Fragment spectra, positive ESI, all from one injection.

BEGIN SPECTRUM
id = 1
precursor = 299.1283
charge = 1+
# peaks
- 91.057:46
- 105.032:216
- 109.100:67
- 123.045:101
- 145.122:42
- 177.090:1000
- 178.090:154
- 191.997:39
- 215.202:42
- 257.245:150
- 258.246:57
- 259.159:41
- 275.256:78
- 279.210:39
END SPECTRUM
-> Peaks explained: 123.045 C7H7O2+, 105.032 C7H5O+. Likely formula C18H18O4 ([M+H]+, ion C18H19O4+). tR 0.9 min.
Candidates for C18H18O4 [M+H]+, with the chance of each: 4-benzoyloxybutyl benzoate, O=C(OCCCCOC(=O)c1ccccc1)c1ccccc1 (17%); 3-benzoyloxybutyl benzoate, CC(CCOC(=O)c1ccccc1)OC(=O)c1ccccc1 (9%); 3-benzoyloxybutan-2-yl benzoate, CC(OC(=O)c1ccccc1)C(C)OC(=O)c1ccccc1 (5%); 2-benzoyloxybutyl benzoate, CCC(COC(=O)c1ccccc1)OC(=O)c1ccccc1 (5%); something else (64%)

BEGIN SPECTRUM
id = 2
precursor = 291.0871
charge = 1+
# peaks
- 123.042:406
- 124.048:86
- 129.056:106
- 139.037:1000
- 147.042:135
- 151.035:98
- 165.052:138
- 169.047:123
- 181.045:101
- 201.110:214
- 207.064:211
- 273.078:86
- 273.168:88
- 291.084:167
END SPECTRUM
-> Ion formula C15H15O6+; adduct and structure open. Likely class: Flavonoids. tR 1.8 min.
Candidates for C15H14O6 [M+H]+, with the chance of each: epicatechin, Oc1cc(O)c2c(c1)OC(c1ccc(O)c(O)c1)C(O)C2 (29%); 2-(2,3-dihydroxyphenyl)-3,4-dihydro-2H-chromene-3,5,7-triol, Oc1cc(O)c2c(c1)OC(c1cccc(O)c1O)C(O)C2 (6%); something else (65%)

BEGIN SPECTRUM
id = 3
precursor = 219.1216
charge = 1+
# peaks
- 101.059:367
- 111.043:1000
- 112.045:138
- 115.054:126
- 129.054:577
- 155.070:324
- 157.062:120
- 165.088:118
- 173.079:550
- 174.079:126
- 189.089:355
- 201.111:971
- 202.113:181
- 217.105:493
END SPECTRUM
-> Likely formula C10H18O5 ([M+H]+, ion C10H19O5+). tR 2.7 min.
Candidates for C10H18O5 [M+H]+, with the chance of each: 6-(2-hydroxybutoxy)-6-oxohexanoic acid, CCC(O)COC(=O)CCCCC(=O)O (19%); 6-(3-hydroxybutoxy)-6-oxohexanoic acid, CC(O)CCOC(=O)CCCCC(=O)O (13%); AA-BD linear, O=C(O)CCCCC(=O)OCCCCO (6%); 6-(3-hydroxybutan-2-yloxy)-6-oxohexanoic acid, CC(O)C(C)OC(=O)CCCCC(=O)O (4%); something else (58%)

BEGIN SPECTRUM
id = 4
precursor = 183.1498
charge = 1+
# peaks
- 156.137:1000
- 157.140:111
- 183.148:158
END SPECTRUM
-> Likely formula C10H18N2O ([M+H]+, ion C10H19N2O+). tR 3.2 min.
Candidates for C10H18N2O [M+H]+, with the chance of each: 2-methyl-2-(oxolan-2-ylmethylamino)butanenitrile, CCC(C)(C#N)NCC1CCCO1 (4%); 2-(oxolan-2-ylmethylamino)pentanenitrile, CCCC(C#N)NCC1CCCO1 (3%); CN(CC1CCCO1)C(C)(C)C#N (3%); something else (90%)

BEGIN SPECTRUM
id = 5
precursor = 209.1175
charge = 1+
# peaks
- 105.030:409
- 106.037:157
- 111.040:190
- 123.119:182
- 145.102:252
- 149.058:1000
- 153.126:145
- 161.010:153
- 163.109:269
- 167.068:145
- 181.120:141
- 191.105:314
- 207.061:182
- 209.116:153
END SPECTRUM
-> Fragment formulas: 191.105 C12H15O2+, 167.068 C9H11O3+, 163.109 C11H15O+, 153.126 C10H17O+, 149.058 C9H9O2+, 145.102 C11H13+. Ion formula C12H17O3+; adduct and structure open. tR 3.3 min.

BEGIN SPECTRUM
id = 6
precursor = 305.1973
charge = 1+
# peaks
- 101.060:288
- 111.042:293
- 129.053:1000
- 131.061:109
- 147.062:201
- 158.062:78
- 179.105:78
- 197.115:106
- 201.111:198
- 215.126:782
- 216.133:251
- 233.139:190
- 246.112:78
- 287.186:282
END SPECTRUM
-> Peaks explained: 215.126 C11H19O4+, 129.053 C6H9O3+, 111.042 C6H7O2+, 101.060 C5H9O2+. Likely formula C15H28O6 ([M+H]+, ion C15H29O6+). Likely class: Fatty Acyls. tR 3.6 min.
Candidates for C15H28O6 [M+H]+, with the chance of each: CC(C)(CO)COC(=O)CCCCC(=O)OCCCCO (in silico) (9%); O=C(CCCCC(=O)OCCCCCO)OCCCCO (in silico) (6%); something else (85%)

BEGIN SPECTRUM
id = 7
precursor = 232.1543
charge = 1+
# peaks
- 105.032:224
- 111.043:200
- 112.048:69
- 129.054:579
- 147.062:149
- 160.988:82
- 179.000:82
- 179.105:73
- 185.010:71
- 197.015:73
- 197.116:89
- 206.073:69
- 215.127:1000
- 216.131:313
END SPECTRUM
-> Fragments: 215.127 C11H19O4+, 129.054 C6H9O3+, 105.032 C7H5O+. Ion formula C11H22NO4+; adduct and structure open. tR 3.9 min.

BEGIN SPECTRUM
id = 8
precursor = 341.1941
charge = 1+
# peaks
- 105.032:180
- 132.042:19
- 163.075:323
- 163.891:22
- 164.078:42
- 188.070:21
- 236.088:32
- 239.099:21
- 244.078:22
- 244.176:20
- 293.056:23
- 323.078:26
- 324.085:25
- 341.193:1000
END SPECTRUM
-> Likely formula C16H30O6 ([M+Na]+, ion C16H30NaO6+). Likely class: Fatty Acyls. This ion alone may not settle the call. tR 4.1 min.

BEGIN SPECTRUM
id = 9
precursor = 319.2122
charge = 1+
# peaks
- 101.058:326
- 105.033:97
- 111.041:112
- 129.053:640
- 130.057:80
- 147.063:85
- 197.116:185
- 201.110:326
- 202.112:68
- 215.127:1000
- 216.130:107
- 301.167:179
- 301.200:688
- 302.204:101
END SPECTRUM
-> Main product ions: 301.200 C16H29O5+, 215.127 C11H19O4+, 129.053 C6H9O3+, 101.058 C5H9O2+. Likely formula C16H30O6 ([M+H]+, ion C16H31O6+). Likely class: Fatty Acyls. tR 4.1 min.
Candidates for C16H30O6 [M+H]+, with the chance of each: bis(3-hydroxy-2,2-dimethylpropyl) hexanedioate, CC(C)(CO)COC(=O)CCCCC(=O)OCC(C)(C)CO (21%); bis(5-hydroxypentyl) hexanedioate, O=C(CCCCC(=O)OCCCCCO)OCCCCCO (5%); something else (74%)

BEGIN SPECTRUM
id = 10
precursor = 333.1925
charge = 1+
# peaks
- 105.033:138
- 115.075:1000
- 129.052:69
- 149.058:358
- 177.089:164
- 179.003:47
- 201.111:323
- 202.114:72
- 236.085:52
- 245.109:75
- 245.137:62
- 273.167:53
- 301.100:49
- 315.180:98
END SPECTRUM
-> Likely formula C16H28O7 ([M+H]+, ion C16H29O7+). tR 4.2 min.

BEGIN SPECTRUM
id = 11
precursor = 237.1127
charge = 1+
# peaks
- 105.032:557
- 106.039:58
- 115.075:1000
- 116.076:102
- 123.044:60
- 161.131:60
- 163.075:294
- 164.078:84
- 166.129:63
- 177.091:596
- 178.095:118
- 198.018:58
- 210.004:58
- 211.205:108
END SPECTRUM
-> Likely formula C13H16O4 ([M+H]+, ion C13H17O4+). Likely class: Benzene and substituted derivatives. tR 4.9 min.

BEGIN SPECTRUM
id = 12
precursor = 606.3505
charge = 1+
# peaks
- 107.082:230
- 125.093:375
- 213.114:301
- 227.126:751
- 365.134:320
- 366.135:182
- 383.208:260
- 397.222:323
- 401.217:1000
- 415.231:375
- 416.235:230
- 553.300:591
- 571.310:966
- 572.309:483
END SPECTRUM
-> Assigned ions: 571.310 C29H47O11+, 553.300 C29H45O10+, 401.217 C20H33O8+, 227.126 C12H19O4+. Ion formula C29H52NO12+; adduct and structure open. Likely class: Glycerolipids. tR 5.0 min.

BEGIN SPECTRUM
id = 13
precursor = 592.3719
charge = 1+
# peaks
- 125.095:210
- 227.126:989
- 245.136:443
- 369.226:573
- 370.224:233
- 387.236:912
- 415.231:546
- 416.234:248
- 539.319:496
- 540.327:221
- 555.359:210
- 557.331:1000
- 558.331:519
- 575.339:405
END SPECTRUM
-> Fragment formulas: 557.331 C29H49O10+, 227.126 C12H19O4+. Ion formula C29H54NO11+; adduct and structure open. tR 5.1 min.

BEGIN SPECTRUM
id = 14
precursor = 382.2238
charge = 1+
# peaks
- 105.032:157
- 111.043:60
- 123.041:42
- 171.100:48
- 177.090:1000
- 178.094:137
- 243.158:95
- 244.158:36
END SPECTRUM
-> Likely formula C20H28O6 ([M+NH4]+, ion C20H32NO6+). Likely class: Benzene and substituted derivatives. tR 6.2 min.

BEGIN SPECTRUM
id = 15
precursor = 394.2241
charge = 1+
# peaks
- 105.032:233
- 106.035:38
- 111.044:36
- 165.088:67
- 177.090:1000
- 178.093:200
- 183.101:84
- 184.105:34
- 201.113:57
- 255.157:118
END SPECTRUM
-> Fragment formulas: 255.157 C14H23O4+, 183.101 C10H15O3+, 105.032 C7H5O+. Likely formula C21H28O6 ([M+NH4]+, ion C21H32NO6+). tR 6.3 min.

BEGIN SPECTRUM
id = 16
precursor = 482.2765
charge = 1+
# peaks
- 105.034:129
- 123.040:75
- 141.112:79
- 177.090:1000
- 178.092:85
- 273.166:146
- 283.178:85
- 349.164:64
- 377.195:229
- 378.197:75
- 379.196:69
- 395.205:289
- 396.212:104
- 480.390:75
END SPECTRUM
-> Ion formula C20H45NNaO8S+; adduct and structure open. This ion alone may not settle the call. tR 6.4 min.

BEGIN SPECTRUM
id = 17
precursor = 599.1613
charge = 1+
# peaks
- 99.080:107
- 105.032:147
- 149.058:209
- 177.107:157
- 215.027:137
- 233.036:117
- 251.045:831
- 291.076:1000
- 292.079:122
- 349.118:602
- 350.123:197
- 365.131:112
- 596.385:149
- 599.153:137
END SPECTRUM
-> Likely formula C30H32O9P2 ([M+H]+, ion C30H33O9P2+). Likely class: Organic phosphoric acids and derivatives. tR 6.5 min.
Candidates for C30H32O9P2 [M+H]+, with the chance of each: CC(COP(=O)(Oc1ccccc1)Oc1ccccc1)OC(C)COP(=O)(Oc1ccccc1)Oc1ccccc1 (15%); O=P(OCCCOCCCOP(=O)(Oc1ccccc1)Oc1ccccc1)(Oc1ccccc1)Oc1ccccc1 (in silico) (6%); CC(COCC(C)OP(=O)(Oc1ccccc1)Oc1ccccc1)OP(=O)(Oc1ccccc1)Oc1ccccc1 (in silico) (3%); something else (76%)

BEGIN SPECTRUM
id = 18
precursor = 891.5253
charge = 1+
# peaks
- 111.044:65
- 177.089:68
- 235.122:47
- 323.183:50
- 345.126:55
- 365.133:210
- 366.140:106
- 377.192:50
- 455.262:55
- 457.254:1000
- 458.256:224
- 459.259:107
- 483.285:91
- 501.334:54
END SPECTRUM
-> Likely formula C25H38O6 ([2M+Na]+, ion C50H76NaO12+). Likely class: Benzene and substituted derivatives. This ion alone may not settle the call. tR 7.6 min.

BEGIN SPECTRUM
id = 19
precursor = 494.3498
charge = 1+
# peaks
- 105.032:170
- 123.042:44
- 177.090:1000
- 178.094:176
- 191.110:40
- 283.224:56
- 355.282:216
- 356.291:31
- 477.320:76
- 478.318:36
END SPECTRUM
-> Likely formula C28H44O6 ([M+NH4]+, ion C28H48NO6+). tR 8.2 min.

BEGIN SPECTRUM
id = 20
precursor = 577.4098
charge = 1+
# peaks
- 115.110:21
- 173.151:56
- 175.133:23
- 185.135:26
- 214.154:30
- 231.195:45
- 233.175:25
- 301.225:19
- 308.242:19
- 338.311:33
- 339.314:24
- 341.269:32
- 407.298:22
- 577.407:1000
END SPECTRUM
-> Likely formula C32H58O7 ([M+Na]+, ion C32H58NaO7+). This ion alone may not settle the call. tR 8.7 min.

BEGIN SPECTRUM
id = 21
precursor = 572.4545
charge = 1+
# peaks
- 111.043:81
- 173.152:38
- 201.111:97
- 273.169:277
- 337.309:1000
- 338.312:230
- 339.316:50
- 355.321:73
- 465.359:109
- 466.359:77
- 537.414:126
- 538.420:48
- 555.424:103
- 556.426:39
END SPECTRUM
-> Likely formula C32H58O7 ([M+NH4]+, ion C32H62NO7+). tR 8.7 min.

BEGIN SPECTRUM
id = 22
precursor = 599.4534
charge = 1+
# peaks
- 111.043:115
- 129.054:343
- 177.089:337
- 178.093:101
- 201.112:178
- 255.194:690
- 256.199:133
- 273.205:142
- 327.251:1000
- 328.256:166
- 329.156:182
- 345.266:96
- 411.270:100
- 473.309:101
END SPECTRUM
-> Fragments: 329.156 C16H25O7+, 327.251 C19H35O4+, 273.205 C15H29O4+, 255.194 C15H27O3+, 201.112 C10H17O4+, 129.054 C6H9O3+. Likely formula C34H62O8 ([M+H]+, ion C34H63O8+). Likely class: Fatty Acyls. tR 9.1 min.

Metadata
Species: Homo sapiens
Acquired on: maXis
Run details: material: skin swab
Data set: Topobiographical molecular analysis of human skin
